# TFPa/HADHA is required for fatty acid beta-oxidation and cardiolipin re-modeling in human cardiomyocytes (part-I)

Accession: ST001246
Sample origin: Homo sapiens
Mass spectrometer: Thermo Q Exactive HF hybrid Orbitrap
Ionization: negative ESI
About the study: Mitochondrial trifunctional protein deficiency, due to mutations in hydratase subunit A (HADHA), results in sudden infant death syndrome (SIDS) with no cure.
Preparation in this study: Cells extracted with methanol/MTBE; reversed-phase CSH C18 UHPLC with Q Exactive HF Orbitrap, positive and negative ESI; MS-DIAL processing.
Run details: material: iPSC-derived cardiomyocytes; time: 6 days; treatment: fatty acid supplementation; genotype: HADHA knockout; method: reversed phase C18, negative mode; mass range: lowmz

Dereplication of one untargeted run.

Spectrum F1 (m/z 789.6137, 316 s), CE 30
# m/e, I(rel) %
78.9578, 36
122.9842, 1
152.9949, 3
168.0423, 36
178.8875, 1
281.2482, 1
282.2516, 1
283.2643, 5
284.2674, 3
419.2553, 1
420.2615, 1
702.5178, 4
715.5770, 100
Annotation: Likely formula C41H83N2O6P ([M+CH3COO]-, ion C43H86N2O8P-). Likely class: Sphingolipids.
Assigned peaks: m/z 168.0423 C4H11NO4P-; m/z 283.2643 C18H35O2-; m/z 715.5770 C40H80N2O6P- (C3H6O2 lost)

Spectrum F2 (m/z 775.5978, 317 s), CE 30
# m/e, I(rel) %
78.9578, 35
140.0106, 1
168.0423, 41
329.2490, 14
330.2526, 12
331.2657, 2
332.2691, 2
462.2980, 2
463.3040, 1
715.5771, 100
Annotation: SM 36:1;O2, C41H83N2O6P, [M+HCOO]-; sphingomyelin by its class-specific fragments.
Assigned peaks: m/z 168.0423 C4H11NO4P-; m/z 329.2490 C22H33O2-; m/z 715.5771 C40H80N2O6P- (C2H4O2 lost)

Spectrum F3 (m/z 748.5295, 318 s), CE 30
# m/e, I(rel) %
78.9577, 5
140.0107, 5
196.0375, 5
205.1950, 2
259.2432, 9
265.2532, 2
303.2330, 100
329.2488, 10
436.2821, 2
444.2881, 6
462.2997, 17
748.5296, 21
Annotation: Likely formula C43H76NO7P ([M-H]-, ion C43H75NO7P-). Likely class: Glycerophospholipids.
Assigned peaks: m/z 196.0375 C5H11NO5P-; m/z 259.2432 C19H31-; m/z 303.2330 C20H31O2-; m/z 329.2488 C22H33O2-; m/z 444.2881 C23H43NO5P-; m/z 462.2997 C23H45NO6P-; m/z 748.5296 C43H75NO7P- precursor

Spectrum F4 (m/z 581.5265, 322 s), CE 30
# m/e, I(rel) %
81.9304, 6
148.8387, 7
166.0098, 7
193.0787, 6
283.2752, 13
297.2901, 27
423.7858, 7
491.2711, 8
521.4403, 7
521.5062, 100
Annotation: Ion formula C35H69N2O4-; adduct and structure open.
Assigned peaks: m/z 283.2752 C17H35N2O-; m/z 521.5062 C33H65N2O2- (C2H4O2 lost)

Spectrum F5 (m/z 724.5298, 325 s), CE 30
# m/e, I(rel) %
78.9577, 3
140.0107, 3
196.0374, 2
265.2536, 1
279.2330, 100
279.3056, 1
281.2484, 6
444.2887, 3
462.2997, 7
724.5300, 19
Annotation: Likely formula C41H76NO7P ([M-H]-, ion C41H75NO7P-). Likely class: Glycerophospholipids.
Assigned peaks: m/z 279.2330 C18H31O2-; m/z 281.2484 C18H33O2-; m/z 462.2997 C23H45NO6P-; m/z 724.5300 C41H75NO7P- precursor
